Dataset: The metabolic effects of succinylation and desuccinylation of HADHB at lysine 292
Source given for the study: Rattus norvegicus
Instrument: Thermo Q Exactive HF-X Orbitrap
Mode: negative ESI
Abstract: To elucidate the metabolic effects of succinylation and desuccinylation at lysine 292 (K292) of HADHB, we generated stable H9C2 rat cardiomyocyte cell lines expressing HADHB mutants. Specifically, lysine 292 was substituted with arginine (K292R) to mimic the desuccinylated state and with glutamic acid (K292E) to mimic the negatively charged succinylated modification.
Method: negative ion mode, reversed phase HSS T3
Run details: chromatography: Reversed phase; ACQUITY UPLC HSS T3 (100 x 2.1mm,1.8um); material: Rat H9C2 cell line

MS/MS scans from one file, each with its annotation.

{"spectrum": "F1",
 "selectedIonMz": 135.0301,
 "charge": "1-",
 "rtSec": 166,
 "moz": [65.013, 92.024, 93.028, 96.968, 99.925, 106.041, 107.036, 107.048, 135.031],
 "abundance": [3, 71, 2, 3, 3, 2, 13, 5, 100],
 "label": ["", "C4H2N3- (loss of HNCO)", "", "", "", "", "C4H3N4- (loss of CO)", "", "C5H3N4O- (precursor)"]}
Interpretation: C5H3N4O-; most likely C5H4N4O as [M-H]-. No structure assigned.
Candidates for C5H4N4O [M-H]-, with the chance of each: Hypoxanthine, Oc1ncnc2nc[nH]c12 0.25 | Allopurinol, Oc1ncnc2n[nH]cc12 0.16 | 2-Hydroxypurine, O=c1ncc2[nH]cnc2[nH]1 0.05 | other 0.54

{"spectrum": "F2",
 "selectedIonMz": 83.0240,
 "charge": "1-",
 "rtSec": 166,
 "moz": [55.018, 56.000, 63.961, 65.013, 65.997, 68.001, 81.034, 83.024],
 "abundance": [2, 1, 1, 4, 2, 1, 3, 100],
 "label": ["", "", "", "C3HN2- (loss of H2O)", "C3NO- (loss of NH3)", "C2N2O-•", "", "C3H3N2O- (precursor)"]}
Interpretation: C3H3N2O-; most likely C3H4N2O as [M-H]-. No structure assigned.
Candidates for C3H4N2O [M-H]-, with the chance of each: 1,3-Dihydroimidazol-2-one, O=c1[nH]cc[nH]1 0.26 | 1,2-dihydropyrazol-3-one, O=c1cc[nH][nH]1 0.15 | 2,3-diaminocycloprop-2-en-1-one, Nc1c(N)c1=O 0.04 | OC1C=NN=C1 (in silico) 0.03 | other 0.52

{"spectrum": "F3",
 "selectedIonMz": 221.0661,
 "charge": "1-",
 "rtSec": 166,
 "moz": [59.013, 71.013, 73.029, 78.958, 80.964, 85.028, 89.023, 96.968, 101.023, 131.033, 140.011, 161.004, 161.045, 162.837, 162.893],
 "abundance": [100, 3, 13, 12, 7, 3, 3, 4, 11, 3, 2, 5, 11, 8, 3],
 "label": ["C2H3O2- (loss of C6H10O5)", "", "C3H5O2- (loss of C5H8O5)", "", "", "", "", "", "C4H5O3- (loss of C4H8O4)", "", "", "", "", "", ""]}
Interpretation: Composition C8H13O7-; not identified further.

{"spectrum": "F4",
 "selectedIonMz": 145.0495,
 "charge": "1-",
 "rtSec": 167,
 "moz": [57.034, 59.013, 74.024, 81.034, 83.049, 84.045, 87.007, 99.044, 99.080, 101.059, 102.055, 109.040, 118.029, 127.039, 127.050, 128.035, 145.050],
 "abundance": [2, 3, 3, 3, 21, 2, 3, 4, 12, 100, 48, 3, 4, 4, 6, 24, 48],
 "label": ["", "", "", "", "C5H7O- (loss of CH2O3)", "", "", "", "", "C5H9O2- (loss of CO2)", "", "", "", "", "", "", "C6H9O4- (precursor)"]}
Interpretation: Composition C6H9O4-; not identified further.

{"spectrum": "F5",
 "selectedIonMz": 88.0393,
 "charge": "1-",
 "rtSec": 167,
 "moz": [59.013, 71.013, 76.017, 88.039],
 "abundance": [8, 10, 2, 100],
 "label": ["C2H3O2- (loss of CH3N)", "C3H3O2- (loss of NH3)", "", "C3H6NO2- (precursor)"]}
Interpretation: C3H6NO2-; most likely C3H7NO2 as [M-H]-. No structure assigned.
Candidates for C3H7NO2 [M-H]-, with the chance of each: Alanine, CC(N)C(=O)O 0.16 | beta-Alanine, NCCC(=O)O 0.13 | other 0.71

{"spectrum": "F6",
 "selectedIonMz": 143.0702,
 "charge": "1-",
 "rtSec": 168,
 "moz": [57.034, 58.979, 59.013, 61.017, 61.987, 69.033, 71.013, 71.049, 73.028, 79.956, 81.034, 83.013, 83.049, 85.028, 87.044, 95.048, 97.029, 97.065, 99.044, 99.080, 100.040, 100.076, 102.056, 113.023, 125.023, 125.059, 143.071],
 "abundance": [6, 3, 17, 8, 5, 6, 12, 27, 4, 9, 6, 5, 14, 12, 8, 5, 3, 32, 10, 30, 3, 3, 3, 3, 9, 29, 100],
 "label": ["C3H5O- (loss of C4H6O2)", "", "C2H3O2- (loss of C5H8O)", "", "", "C4H5O- (loss of C3H6O2)", "C3H3O2- (loss of C4H8O)", "C4H7O- (loss of C3H4O2)", "C3H5O2- (loss of C4H6O)", "", "C5H5O- (loss of C2H6O2)", "C4H3O2- (loss of C3H8O)", "C5H7O- (loss of C2H4O2)", "C4H5O2- (loss of C3H6O)", "C4H7O2- (loss of C3H4O)", "C6H7O- (loss of CH4O2)", "C5H5O2- (loss of C2H6O)", "C6H9O- (loss of CH2O2)", "C5H7O2- (loss of C2H4O)", "C6H11O- (loss of CO2)", "", "", "", "C5H5O3- (loss of C2H6)", "", "C7H9O2- (loss of H2O)", "C7H11O3- (precursor)"]}
Interpretation: Composition C7H11O3-; not identified further.

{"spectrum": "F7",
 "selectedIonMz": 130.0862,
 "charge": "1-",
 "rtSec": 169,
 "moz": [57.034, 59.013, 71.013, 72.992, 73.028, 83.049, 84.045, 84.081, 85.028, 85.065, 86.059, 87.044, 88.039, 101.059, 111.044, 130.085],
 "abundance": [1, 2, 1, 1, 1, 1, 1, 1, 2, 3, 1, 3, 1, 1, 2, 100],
 "label": ["C3H5O- (loss of C3H7NO)", "C2H3O2- (loss of C4H9N)", "C3H3O2- (loss of C3H9N)", "", "C3H5O2- (loss of C3H7N)", "C5H7O- (loss of CH5NO)", "C4H6NO- (loss of C2H6O)", "C5H10N- (loss of CH2O2)", "C4H5O2- (loss of C2H7N)", "C5H9O- (loss of CH3NO)", "C4H8NO- (loss of C2H4O)", "C4H7O2- (loss of C2H5N)", "C3H6NO2- (loss of C3H6)", "C5H9O2- (loss of CH3N)", "", "C6H12NO2- (precursor)"]}
Interpretation: Composition C6H12NO2-; not identified further.

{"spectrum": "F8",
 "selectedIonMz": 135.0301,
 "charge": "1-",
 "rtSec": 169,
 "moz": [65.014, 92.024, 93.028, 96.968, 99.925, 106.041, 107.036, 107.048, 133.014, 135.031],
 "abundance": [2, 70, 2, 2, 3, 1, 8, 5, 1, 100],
 "label": ["", "C4H2N3- (loss of HNCO)", "", "", "", "", "C4H3N4- (loss of CO)", "", "", "C5H3N4O- (precursor)"]}
Interpretation: C5H3N4O-; most likely C5H4N4O as [M-H]-. No structure assigned.
Candidates for C5H4N4O [M-H]-, with the chance of each: Hypoxanthine, Oc1ncnc2nc[nH]c12 0.25 | Allopurinol, Oc1ncnc2n[nH]cc12 0.16 | 2-Hydroxypurine, O=c1ncc2[nH]cnc2[nH]1 0.05 | other 0.54

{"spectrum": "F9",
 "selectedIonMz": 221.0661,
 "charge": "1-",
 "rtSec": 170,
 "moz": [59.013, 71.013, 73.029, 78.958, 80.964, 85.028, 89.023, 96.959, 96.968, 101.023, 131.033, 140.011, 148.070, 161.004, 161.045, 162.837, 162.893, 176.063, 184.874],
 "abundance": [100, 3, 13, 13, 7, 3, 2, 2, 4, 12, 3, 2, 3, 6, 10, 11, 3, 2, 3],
 "label": ["C2H3O2- (loss of C6H10O5)", "", "C3H5O2- (loss of C5H8O5)", "", "", "", "", "", "", "C4H5O3- (loss of C4H8O4)", "", "", "", "", "", "", "", "", ""]}
Interpretation: Composition C8H13O7-; not identified further.

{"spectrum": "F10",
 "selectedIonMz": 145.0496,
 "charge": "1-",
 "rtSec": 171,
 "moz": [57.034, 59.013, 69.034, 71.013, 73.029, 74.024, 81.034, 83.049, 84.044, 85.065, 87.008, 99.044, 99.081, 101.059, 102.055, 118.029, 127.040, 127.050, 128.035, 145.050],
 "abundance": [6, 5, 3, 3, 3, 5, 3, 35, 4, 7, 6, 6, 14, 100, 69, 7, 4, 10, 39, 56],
 "label": ["C3H5O- (loss of C3H4O3)", "C2H3O2- (loss of C4H6O2)", "", "", "", "", "", "C5H7O- (loss of CH2O3)", "", "", "C3H3O3- (loss of C3H6O)", "C5H7O2- (loss of CH2O2)", "", "C5H9O2- (loss of CO2)", "", "", "", "", "", "C6H9O4- (precursor)"]}
Interpretation: Composition C6H9O4-; not identified further.

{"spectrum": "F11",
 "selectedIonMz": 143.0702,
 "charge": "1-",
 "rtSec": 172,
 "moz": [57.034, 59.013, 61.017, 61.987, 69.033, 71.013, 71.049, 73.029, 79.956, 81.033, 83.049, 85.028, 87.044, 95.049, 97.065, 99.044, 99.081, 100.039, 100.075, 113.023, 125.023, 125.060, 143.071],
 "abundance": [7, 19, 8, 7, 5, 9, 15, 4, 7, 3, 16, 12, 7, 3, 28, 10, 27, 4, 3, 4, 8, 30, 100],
 "label": ["C3H5O- (loss of C4H6O2)", "C2H3O2- (loss of C5H8O)", "", "", "C4H5O- (loss of C3H6O2)", "C3H3O2- (loss of C4H8O)", "C4H7O- (loss of C3H4O2)", "C3H5O2- (loss of C4H6O)", "", "C5H5O- (loss of C2H6O2)", "C5H7O- (loss of C2H4O2)", "C4H5O2- (loss of C3H6O)", "C4H7O2- (loss of C3H4O)", "C6H7O- (loss of CH4O2)", "C6H9O- (loss of CH2O2)", "C5H7O2- (loss of C2H4O)", "C6H11O- (loss of CO2)", "", "", "C5H5O3- (loss of C2H6)", "", "C7H9O2- (loss of H2O)", "C7H11O3- (precursor)"]}
Interpretation: Composition C7H11O3-; not identified further.

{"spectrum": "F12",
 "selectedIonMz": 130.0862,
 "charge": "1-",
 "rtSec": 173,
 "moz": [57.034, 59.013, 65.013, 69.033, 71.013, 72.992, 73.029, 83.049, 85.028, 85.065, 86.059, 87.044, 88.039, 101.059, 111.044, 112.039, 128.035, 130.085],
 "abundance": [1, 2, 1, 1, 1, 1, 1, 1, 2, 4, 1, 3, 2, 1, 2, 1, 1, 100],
 "label": ["C3H5O- (loss of C3H7NO)", "C2H3O2- (loss of C4H9N)", "", "C4H5O- (loss of C2H7NO)", "C3H3O2- (loss of C3H9N)", "", "C3H5O2- (loss of C3H7N)", "C5H7O- (loss of CH5NO)", "C4H5O2- (loss of C2H7N)", "C5H9O- (loss of CH3NO)", "C4H8NO- (loss of C2H4O)", "C4H7O2- (loss of C2H5N)", "C3H6NO2- (loss of C3H6)", "C5H9O2- (loss of CH3N)", "", "", "", "C6H12NO2- (precursor)"]}
Interpretation: Composition C6H12NO2-; not identified further.
